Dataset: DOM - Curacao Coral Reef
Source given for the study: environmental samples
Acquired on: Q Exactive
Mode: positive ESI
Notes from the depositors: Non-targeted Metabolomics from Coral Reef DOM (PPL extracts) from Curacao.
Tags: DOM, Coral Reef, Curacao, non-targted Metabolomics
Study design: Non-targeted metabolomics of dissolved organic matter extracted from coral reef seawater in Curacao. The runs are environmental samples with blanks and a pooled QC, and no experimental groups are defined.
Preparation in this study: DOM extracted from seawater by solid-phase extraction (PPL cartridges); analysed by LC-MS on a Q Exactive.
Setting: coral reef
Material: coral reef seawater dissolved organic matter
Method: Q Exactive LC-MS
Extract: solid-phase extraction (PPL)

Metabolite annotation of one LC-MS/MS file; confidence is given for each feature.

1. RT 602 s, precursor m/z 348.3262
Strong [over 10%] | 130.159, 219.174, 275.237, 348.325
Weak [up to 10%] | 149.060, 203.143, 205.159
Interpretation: The ion is C23H42NO+. Confidence 0.98.
Peak assignments: 130.159 C8H20N+; 219.174 C15H23O+ (C8H19N lost); 275.237 C19H31O+ (C4H11N lost); 348.325 precursor

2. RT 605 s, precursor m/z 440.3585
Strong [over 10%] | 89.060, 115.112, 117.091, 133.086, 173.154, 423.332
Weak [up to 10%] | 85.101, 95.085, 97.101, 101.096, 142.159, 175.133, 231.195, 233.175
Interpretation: Ion C22H50NO7+, likely [M+NH4]+ of C22H46O7; structure open. Confidence 0.98.
Peak assignments: 89.060 C4H9O2+; 95.085 C7H11+; 97.101 C7H13+; 101.096 C6H13O+; 115.112 C7H15O+; 117.091 C6H13O2+; 133.086 C6H13O3+; 173.154 C10H21O2+; 175.133 C9H19O3+; 231.195 C13H27O3+; 423.332 C22H47O7+ (NH3 lost)
Ranked candidates for C22H46O7 [M+NH4]+: 24% CCCCOCC(C)OCC(C)OCC(C)OCC(C)OCC(C)OCC(C)O; 7% CCCCOC(C)COC(C)COC(C)COC(C)COC(C)COC(C)CO; 69% none of these

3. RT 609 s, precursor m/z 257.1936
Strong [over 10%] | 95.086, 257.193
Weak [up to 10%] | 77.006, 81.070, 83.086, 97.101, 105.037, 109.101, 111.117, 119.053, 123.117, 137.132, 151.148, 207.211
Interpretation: The ion is C15H29OS+. Confidence 0.95.
Peak assignments: 77.006 C2H5OS+ (C13H24 lost); 81.070 C6H9+ (C9H20OS lost); 83.086 C6H11+ (C9H18OS lost); 95.086 C7H11+ (C8H18OS lost); 97.101 C7H13+ (C8H16OS lost); 105.037 C4H9OS+ (C11H20 lost); 109.101 C8H13+ (C7H16OS lost); 111.117 C8H15+ (C7H14OS lost); 119.053 C5H11OS+ (C10H18 lost); 123.117 C9H15+ (C6H14OS lost); 137.132 C10H17+ (C5H12OS lost); 151.148 C11H19+ (C4H10OS lost); 207.211 C15H27+ (H2OS lost); 257.193 precursor

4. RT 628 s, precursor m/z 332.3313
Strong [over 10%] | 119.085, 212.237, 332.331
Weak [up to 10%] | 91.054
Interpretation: The ion is C23H42N+. Confidence 1.00.
Peak assignments: 91.054 C7H7+; 119.085 C9H11+; 212.237 C14H30N+ (C9H12 lost); 332.331 precursor

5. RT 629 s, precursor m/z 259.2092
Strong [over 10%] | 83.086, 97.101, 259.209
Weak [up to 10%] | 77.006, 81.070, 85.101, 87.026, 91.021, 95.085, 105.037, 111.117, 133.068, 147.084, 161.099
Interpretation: Ion C15H31OS+, likely [M+H]+ of C15H30OS; structure open. Confidence 0.92.
Peak assignments: 77.006 C2H5OS+ (C13H26 lost); 81.070 C6H9+ (C9H22OS lost); 83.086 C6H11+ (C9H20OS lost); 85.101 C6H13+ (C9H18OS lost); 87.026 C4H7S+ (C11H24O lost); 91.021 C3H7OS+ (C12H24 lost); 95.085 C7H11+ (C8H20OS lost); 97.101 C7H13+ (C8H18OS lost); 105.037 C4H9OS+ (C11H22 lost); 111.117 C8H15+ (C7H16OS lost); 133.068 C6H13OS+ (C9H18 lost); 147.084 C7H15OS+ (C8H16 lost); 161.099 C8H17OS+ (C7H14 lost); 259.209 precursor

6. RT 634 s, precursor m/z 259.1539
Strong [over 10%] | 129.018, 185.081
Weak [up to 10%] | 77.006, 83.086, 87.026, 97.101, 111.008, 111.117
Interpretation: Ion C13H23O5+, likely [M+H]+ of C13H22O5; structure open. Confidence 0.95.
Peak assignments: 83.086 C6H11+ (C7H12O5 lost); 97.101 C7H13+ (C6H10O5 lost); 129.018 C5H5O4+ (C8H18O lost); 185.081 C9H13O4+ (C4H10O lost)
Ranked candidates for C13H22O5 [M+H]+: 13% dibutyl 2-acetylpropanedioate, CCCCOC(=O)C(C(C)=O)C(=O)OCCCC; 4% dibutyl 3-oxopentanedioate, CCCCOC(=O)CC(=O)CC(=O)OCCCC; 83% none of these

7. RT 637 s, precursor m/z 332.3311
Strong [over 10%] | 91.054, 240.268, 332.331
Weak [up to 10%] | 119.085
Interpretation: Benzyl-dimethyl-tetradecylammonium, CCCCCCCCCCCCCC[N+](C)(C)Cc1ccccc1 or a close isomer (C23H42N, [M]+). Confidence 0.98.
Peak assignments: 91.054 C7H7+; 119.085 C9H11+; 240.268 C16H34N+ (C7H8 lost); 332.331 precursor
Ranked candidates for C23H42N [M]+: 49% Benzyl-dimethyl-tetradecylammonium, CCCCCCCCCCCCCC[N+](C)(C)Cc1ccccc1; 51% none of these

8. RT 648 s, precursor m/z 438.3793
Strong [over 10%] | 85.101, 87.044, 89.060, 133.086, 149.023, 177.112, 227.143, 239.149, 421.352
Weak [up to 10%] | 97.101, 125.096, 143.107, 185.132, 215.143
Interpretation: Ion C23H52NO6+, likely [M+NH4]+ of C23H48O6; structure open. Confidence 0.94.
Peak assignments: 85.101 C6H13+; 87.044 C4H7O2+; 97.101 C7H13+; 125.096 C8H13O+; 143.107 C8H15O2+; 185.132 C14H17+; 239.149 C10H23O6+ (C13H29N lost); 421.352 C23H49O6+ (NH3 lost)
Ranked candidates for C23H48O6 [M+NH4]+: 30% 2-[2-[2-[2-(2-tridecoxyethoxy)ethoxy]ethoxy]ethoxy]ethanol, CCCCCCCCCCCCCOCCOCCOCCOCCOCCO; 70% none of these

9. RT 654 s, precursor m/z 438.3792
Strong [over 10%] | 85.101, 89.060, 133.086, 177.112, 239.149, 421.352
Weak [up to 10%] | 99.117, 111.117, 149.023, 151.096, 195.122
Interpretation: Ion C23H52NO6+, likely [M+NH4]+ of C23H48O6; structure open. Confidence 0.99.
Peak assignments: 85.101 C6H13+; 151.096 C6H15O4+; 195.122 C8H19O5+; 239.149 C10H23O6+ (C13H29N lost); 421.352 C23H49O6+ (NH3 lost)
Ranked candidates for C23H48O6 [M+NH4]+: 30% 2-[2-[2-[2-(2-tridecoxyethoxy)ethoxy]ethoxy]ethoxy]ethanol, CCCCCCCCCCCCCOCCOCCOCCOCCOCCO; 70% none of these

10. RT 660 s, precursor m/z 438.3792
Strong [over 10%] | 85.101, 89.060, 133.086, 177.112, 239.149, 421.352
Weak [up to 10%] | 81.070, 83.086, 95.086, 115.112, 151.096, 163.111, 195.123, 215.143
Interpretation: Ion C23H52NO6+, likely [M+NH4]+ of C23H48O6; structure open. Confidence 0.97.
Peak assignments: 85.101 C6H13+; 95.086 C7H11+; 151.096 C6H15O4+; 163.111 C11H15O+; 195.123 C8H19O5+; 239.149 C10H23O6+ (C13H29N lost); 421.352 C23H49O6+ (NH3 lost)
Ranked candidates for C23H48O6 [M+NH4]+: 30% 2-[2-[2-[2-(2-tridecoxyethoxy)ethoxy]ethoxy]ethoxy]ethanol, CCCCCCCCCCCCCOCCOCCOCCOCCOCCO; 70% none of these

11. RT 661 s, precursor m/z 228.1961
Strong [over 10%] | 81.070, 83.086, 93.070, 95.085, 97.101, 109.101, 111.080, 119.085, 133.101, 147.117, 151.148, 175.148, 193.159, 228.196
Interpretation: The ion is C13H26NO2+. Likely class: Fatty Acyls. Confidence 1.00.
Peak assignments: 81.070 C6H9+ (C7H17NO2 lost); 83.086 C6H11+ (C7H15NO2 lost); 93.070 C7H9+ (C6H17NO2 lost); 95.085 C7H11+ (C6H15NO2 lost); 97.101 C7H13+ (C6H13NO2 lost); 109.101 C8H13+ (C5H13NO2 lost); 111.080 C7H11O+ (C6H15NO lost); 119.085 C9H11+ (C4H15NO2 lost); 133.101 C10H13+ (C3H13NO2 lost); 147.117 C11H15+ (C2H11NO2 lost); 151.148 C11H19+ (C2H7NO2 lost); 175.148 C13H19+ (2 H2O + NH3 lost); 193.159 C13H21O+ (H2O + NH3 lost); 228.196 precursor

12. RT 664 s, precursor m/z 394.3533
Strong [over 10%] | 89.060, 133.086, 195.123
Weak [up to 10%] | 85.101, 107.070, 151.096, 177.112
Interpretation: Ion C21H48NO5+, likely [M+NH4]+ of C21H44O5; structure open. Confidence 0.98.
Peak assignments: 107.070 C4H11O3+; 151.096 C6H15O4+; 195.123 C8H19O5+ (C13H29N lost)
Ranked candidates for C21H44O5 [M+NH4]+: 13% 2-[2-[2-(2-tridecoxyethoxy)ethoxy]ethoxy]ethanol, CCCCCCCCCCCCCOCCOCCOCCOCCO; 6% 2-[2-[2-(2-tridecan-7-yloxyethoxy)ethoxy]ethoxy]ethanol, CCCCCCC(CCCCCC)OCCOCCOCCOCCO; 4% CCCCCCCCCCCC(C)OCCOCCOCCOCCO (in silico); 77% none of these

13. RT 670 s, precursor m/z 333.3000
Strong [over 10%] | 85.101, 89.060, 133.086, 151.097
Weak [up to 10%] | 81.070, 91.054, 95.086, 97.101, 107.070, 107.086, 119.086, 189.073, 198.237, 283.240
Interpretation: The ion is C19H41O4+. Confidence 1.00.
Peak assignments: 81.070 C6H9+; 85.101 C6H13+; 91.054 C7H7+; 95.086 C7H11+; 97.101 C7H13+; 107.070 C4H11O3+; 107.086 C8H11+; 119.086 C9H11+; 151.097 C6H15O4+ (C13H26 lost)

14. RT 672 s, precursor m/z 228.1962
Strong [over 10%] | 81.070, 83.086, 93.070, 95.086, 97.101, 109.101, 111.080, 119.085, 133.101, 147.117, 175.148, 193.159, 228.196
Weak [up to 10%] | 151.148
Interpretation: The ion is C13H26NO2+. Confidence 1.00.
Peak assignments: 81.070 C6H9+ (C7H17NO2 lost); 83.086 C6H11+ (C7H15NO2 lost); 93.070 C7H9+ (C6H17NO2 lost); 95.086 C7H11+ (C6H15NO2 lost); 97.101 C7H13+ (C6H13NO2 lost); 109.101 C8H13+ (C5H13NO2 lost); 111.080 C7H11O+ (C6H15NO lost); 119.085 C9H11+ (C4H15NO2 lost); 133.101 C10H13+ (C3H13NO2 lost); 147.117 C11H15+ (C2H11NO2 lost); 151.148 C11H19+ (C2H7NO2 lost); 175.148 C13H19+ (2 H2O + NH3 lost); 193.159 C13H21O+ (H2O + NH3 lost); 228.196 precursor

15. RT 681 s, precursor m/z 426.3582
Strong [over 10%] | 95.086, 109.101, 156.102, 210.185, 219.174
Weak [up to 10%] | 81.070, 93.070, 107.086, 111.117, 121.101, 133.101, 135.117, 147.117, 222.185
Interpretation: Tentative composition C25H48NO4+. Confidence 0.65.
Peak assignments: 81.070 C6H9+; 93.070 C7H9+; 95.086 C7H11+; 107.086 C8H11+; 109.101 C8H13+; 111.117 C8H15+; 121.101 C9H13+; 133.101 C10H13+; 135.117 C10H15+; 147.117 C11H15+; 156.102 C8H14NO2+; 210.185 C13H24NO+; 219.174 C15H23O+; 222.185 C14H24NO+

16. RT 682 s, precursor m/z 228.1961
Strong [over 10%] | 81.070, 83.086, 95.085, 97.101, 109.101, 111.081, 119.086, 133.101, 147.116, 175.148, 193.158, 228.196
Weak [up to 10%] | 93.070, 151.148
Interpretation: The ion is C13H26NO2+. Likely class: Fatty Acyls. Confidence 1.00.
Peak assignments: 81.070 C6H9+ (C7H17NO2 lost); 83.086 C6H11+ (C7H15NO2 lost); 93.070 C7H9+ (C6H17NO2 lost); 95.085 C7H11+ (C6H15NO2 lost); 97.101 C7H13+ (C6H13NO2 lost); 109.101 C8H13+ (C5H13NO2 lost); 111.081 C7H11O+ (C6H15NO lost); 119.086 C9H11+ (C4H15NO2 lost); 133.101 C10H13+ (C3H13NO2 lost); 147.116 C11H15+ (C2H11NO2 lost); 151.148 C11H19+ (C2H7NO2 lost); 175.148 C13H19+ (2 H2O + NH3 lost); 193.158 C13H21O+ (H2O + NH3 lost); 228.196 precursor

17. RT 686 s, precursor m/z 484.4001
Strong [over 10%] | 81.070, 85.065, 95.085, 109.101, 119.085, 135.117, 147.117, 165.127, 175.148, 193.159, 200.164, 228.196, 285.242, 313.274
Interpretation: Tentative composition C28H54NO5+. Confidence 0.82.
Peak assignments: 81.070 C6H9+; 85.065 C5H9O+; 95.085 C7H11+; 109.101 C8H13+; 119.085 C9H11+; 135.117 C10H15+; 147.117 C11H15+; 165.127 C11H17O+; 175.148 C13H19+; 193.159 C13H21O+; 200.164 C11H22NO2+; 228.196 C13H26NO2+; 285.242 C17H33O3+ (C11H21NO2 lost); 313.274 C19H37O3+ (C9H17NO2 lost)

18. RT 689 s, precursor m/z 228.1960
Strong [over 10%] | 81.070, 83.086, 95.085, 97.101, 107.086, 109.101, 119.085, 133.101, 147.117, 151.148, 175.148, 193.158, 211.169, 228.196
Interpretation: The ion is C13H26NO2+. Confidence 1.00.
Peak assignments: 81.070 C6H9+ (C7H17NO2 lost); 83.086 C6H11+ (C7H15NO2 lost); 95.085 C7H11+ (C6H15NO2 lost); 97.101 C7H13+ (C6H13NO2 lost); 107.086 C8H11+ (C5H15NO2 lost); 109.101 C8H13+ (C5H13NO2 lost); 119.085 C9H11+ (C4H15NO2 lost); 133.101 C10H13+ (C3H13NO2 lost); 147.117 C11H15+ (C2H11NO2 lost); 151.148 C11H19+ (C2H7NO2 lost); 175.148 C13H19+ (2 H2O + NH3 lost); 193.158 C13H21O+ (H2O + NH3 lost); 211.169 C13H23O2+ (NH3 lost); 228.196 precursor

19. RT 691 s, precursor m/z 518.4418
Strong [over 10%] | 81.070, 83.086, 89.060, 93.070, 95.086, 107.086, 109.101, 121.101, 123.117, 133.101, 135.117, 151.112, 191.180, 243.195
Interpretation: The ion is C29H60NO6+. Another ion of the same compound would help confirm this. Confidence 0.95.
Peak assignments: 81.070 C6H9+; 83.086 C6H11+; 93.070 C7H9+; 95.086 C7H11+; 107.086 C8H11+; 109.101 C8H13+; 121.101 C9H13+; 123.117 C9H15+; 133.101 C10H13+; 135.117 C10H15+; 151.112 C10H15O+; 191.180 C14H23+; 243.195 C14H27O3+

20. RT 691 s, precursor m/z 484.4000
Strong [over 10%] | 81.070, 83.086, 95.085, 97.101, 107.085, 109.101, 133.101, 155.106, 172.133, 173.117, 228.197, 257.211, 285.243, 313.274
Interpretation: Tentative composition C28H54NO5+. Confidence 0.90.
Peak assignments: 81.070 C6H9+; 83.086 C6H11+; 95.085 C7H11+; 97.101 C7H13+; 107.085 C8H11+; 109.101 C8H13+; 133.101 C10H13+; 155.106 C9H15O2+; 172.133 C9H18NO2+; 173.117 C9H17O3+; 257.211 C15H29O3+; 285.243 C17H33O3+ (C11H21NO2 lost); 313.274 C19H37O3+ (C9H17NO2 lost)

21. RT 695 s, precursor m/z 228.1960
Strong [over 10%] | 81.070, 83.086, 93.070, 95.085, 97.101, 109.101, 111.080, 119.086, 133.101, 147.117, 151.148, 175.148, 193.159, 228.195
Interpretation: The ion is C13H26NO2+. Confidence 1.00.
Peak assignments: 81.070 C6H9+ (C7H17NO2 lost); 83.086 C6H11+ (C7H15NO2 lost); 93.070 C7H9+ (C6H17NO2 lost); 95.085 C7H11+ (C6H15NO2 lost); 97.101 C7H13+ (C6H13NO2 lost); 109.101 C8H13+ (C5H13NO2 lost); 111.080 C7H11O+ (C6H15NO lost); 119.086 C9H11+ (C4H15NO2 lost); 133.101 C10H13+ (C3H13NO2 lost); 147.117 C11H15+ (C2H11NO2 lost); 151.148 C11H19+ (C2H7NO2 lost); 175.148 C13H19+ (2 H2O + NH3 lost); 193.159 C13H21O+ (H2O + NH3 lost); 228.195 precursor

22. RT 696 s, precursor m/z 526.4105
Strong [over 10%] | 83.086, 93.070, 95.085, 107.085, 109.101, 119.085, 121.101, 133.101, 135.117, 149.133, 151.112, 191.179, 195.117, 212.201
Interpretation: The ion is C30H56NO6+. Confidence 0.97.
Peak assignments: 83.086 C6H11+; 93.070 C7H9+; 95.085 C7H11+; 107.085 C8H11+; 109.101 C8H13+; 119.085 C9H11+; 121.101 C9H13+; 133.101 C10H13+; 135.117 C10H15+; 149.133 C11H17+; 151.112 C10H15O+; 191.179 C14H23+; 195.117 C15H15+; 212.201 C13H26NO+

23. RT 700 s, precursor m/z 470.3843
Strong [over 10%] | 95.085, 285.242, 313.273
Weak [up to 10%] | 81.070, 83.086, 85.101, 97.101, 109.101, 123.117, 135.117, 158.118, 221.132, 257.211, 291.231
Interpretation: Tentative composition C27H52NO5+. Confidence 0.78.
Peak assignments: 81.070 C6H9+; 83.086 C6H11+; 85.101 C6H13+; 95.085 C7H11+; 97.101 C7H13+; 109.101 C8H13+; 123.117 C9H15+; 135.117 C10H15+; 158.118 C8H16NO2+; 221.132 C17H17+; 257.211 C15H29O3+; 285.242 C17H33O3+ (C10H19NO2 lost); 313.273 C19H37O3+ (C8H15NO2 lost)

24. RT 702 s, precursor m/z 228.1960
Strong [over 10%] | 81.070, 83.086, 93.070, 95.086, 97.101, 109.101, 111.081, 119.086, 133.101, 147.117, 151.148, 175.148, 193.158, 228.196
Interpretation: The ion is C13H26NO2+. Likely class: Fatty Acyls. Confidence 1.00.
Peak assignments: 81.070 C6H9+ (C7H17NO2 lost); 83.086 C6H11+ (C7H15NO2 lost); 93.070 C7H9+ (C6H17NO2 lost); 95.086 C7H11+ (C6H15NO2 lost); 97.101 C7H13+ (C6H13NO2 lost); 109.101 C8H13+ (C5H13NO2 lost); 111.081 C7H11O+ (C6H15NO lost); 119.086 C9H11+ (C4H15NO2 lost); 133.101 C10H13+ (C3H13NO2 lost); 147.117 C11H15+ (C2H11NO2 lost); 151.148 C11H19+ (C2H7NO2 lost); 175.148 C13H19+ (2 H2O + NH3 lost); 193.158 C13H21O+ (H2O + NH3 lost); 228.196 precursor

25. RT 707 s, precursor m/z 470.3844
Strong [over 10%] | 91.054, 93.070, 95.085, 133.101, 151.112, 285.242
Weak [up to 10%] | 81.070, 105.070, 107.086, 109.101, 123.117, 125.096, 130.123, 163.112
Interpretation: The ion is C27H52NO5+. Likely class: Glycerolipids. Confidence 1.00.
Peak assignments: 81.070 C6H9+; 91.054 C7H7+; 93.070 C7H9+; 95.085 C7H11+; 105.070 C8H9+; 107.086 C8H11+; 109.101 C8H13+; 123.117 C9H15+; 125.096 C8H13O+; 133.101 C10H13+; 151.112 C10H15O+; 163.112 C11H15O+; 285.242 C17H33O3+ (C10H19NO2 lost)

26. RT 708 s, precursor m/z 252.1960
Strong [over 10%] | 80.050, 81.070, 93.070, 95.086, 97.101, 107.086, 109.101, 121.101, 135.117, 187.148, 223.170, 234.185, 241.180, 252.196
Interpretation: The ion is C15H26NO2+. Confidence 0.99.
Peak assignments: 80.050 C5H6N+ (C10H20O2 lost); 81.070 C6H9+ (C9H17NO2 lost); 93.070 C7H9+ (C8H17NO2 lost); 95.086 C7H11+ (C8H15NO2 lost); 97.101 C7H13+ (C8H13NO2 lost); 107.086 C8H11+ (C7H15NO2 lost); 109.101 C8H13+ (C7H13NO2 lost); 121.101 C9H13+ (C6H13NO2 lost); 135.117 C10H15+ (C5H11NO2 lost); 187.148 C14H19+ (CH7NO2 lost); 223.170 C14H23O2+ (CH3N lost); 234.185 C15H24NO+ (H2O lost); 252.196 precursor

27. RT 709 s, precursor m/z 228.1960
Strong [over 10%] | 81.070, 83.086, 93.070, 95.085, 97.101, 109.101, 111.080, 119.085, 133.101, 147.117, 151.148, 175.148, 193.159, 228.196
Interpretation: The ion is C13H26NO2+. Confidence 1.00.
Peak assignments: 81.070 C6H9+ (C7H17NO2 lost); 83.086 C6H11+ (C7H15NO2 lost); 93.070 C7H9+ (C6H17NO2 lost); 95.085 C7H11+ (C6H15NO2 lost); 97.101 C7H13+ (C6H13NO2 lost); 109.101 C8H13+ (C5H13NO2 lost); 111.080 C7H11O+ (C6H15NO lost); 119.085 C9H11+ (C4H15NO2 lost); 133.101 C10H13+ (C3H13NO2 lost); 147.117 C11H15+ (C2H11NO2 lost); 151.148 C11H19+ (C2H7NO2 lost); 175.148 C13H19+ (2 H2O + NH3 lost); 193.159 C13H21O+ (H2O + NH3 lost); 228.196 precursor

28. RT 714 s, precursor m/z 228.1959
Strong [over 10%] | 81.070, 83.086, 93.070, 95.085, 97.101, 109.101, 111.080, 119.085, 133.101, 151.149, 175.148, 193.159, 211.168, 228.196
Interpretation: The ion is C13H26NO2+. Confidence 1.00.
Peak assignments: 81.070 C6H9+ (C7H17NO2 lost); 83.086 C6H11+ (C7H15NO2 lost); 93.070 C7H9+ (C6H17NO2 lost); 95.085 C7H11+ (C6H15NO2 lost); 97.101 C7H13+ (C6H13NO2 lost); 109.101 C8H13+ (C5H13NO2 lost); 111.080 C7H11O+ (C6H15NO lost); 119.085 C9H11+ (C4H15NO2 lost); 133.101 C10H13+ (C3H13NO2 lost); 151.149 C11H19+ (C2H7NO2 lost); 175.148 C13H19+ (2 H2O + NH3 lost); 193.159 C13H21O+ (H2O + NH3 lost); 211.168 C13H23O2+ (NH3 lost); 228.196 precursor

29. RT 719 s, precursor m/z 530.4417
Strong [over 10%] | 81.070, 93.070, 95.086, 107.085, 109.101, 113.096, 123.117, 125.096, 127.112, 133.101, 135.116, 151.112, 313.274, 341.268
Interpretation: Ion C30H60NO6+, likely [M+NH4]+ of C30H56O6; structure open. Confidence 0.96.
Peak assignments: 81.070 C6H9+; 93.070 C7H9+; 95.086 C7H11+; 107.085 C8H11+; 109.101 C8H13+; 113.096 C7H13O+; 123.117 C9H15+; 125.096 C8H13O+; 127.112 C8H15O+; 133.101 C10H13+; 135.116 C10H15+; 151.112 C10H15O+; 313.274 C19H37O3+; 341.268 C20H37O4+ (C10H23NO2 lost)

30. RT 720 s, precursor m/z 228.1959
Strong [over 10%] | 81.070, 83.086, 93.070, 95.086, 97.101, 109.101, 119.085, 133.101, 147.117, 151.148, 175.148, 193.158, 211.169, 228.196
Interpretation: The ion is C13H26NO2+. Likely class: Fatty Acyls. Confidence 1.00.
Peak assignments: 81.070 C6H9+ (C7H17NO2 lost); 83.086 C6H11+ (C7H15NO2 lost); 93.070 C7H9+ (C6H17NO2 lost); 95.086 C7H11+ (C6H15NO2 lost); 97.101 C7H13+ (C6H13NO2 lost); 109.101 C8H13+ (C5H13NO2 lost); 119.085 C9H11+ (C4H15NO2 lost); 133.101 C10H13+ (C3H13NO2 lost); 147.117 C11H15+ (C2H11NO2 lost); 151.148 C11H19+ (C2H7NO2 lost); 175.148 C13H19+ (2 H2O + NH3 lost); 193.158 C13H21O+ (H2O + NH3 lost); 211.169 C13H23O2+ (NH3 lost); 228.196 precursor
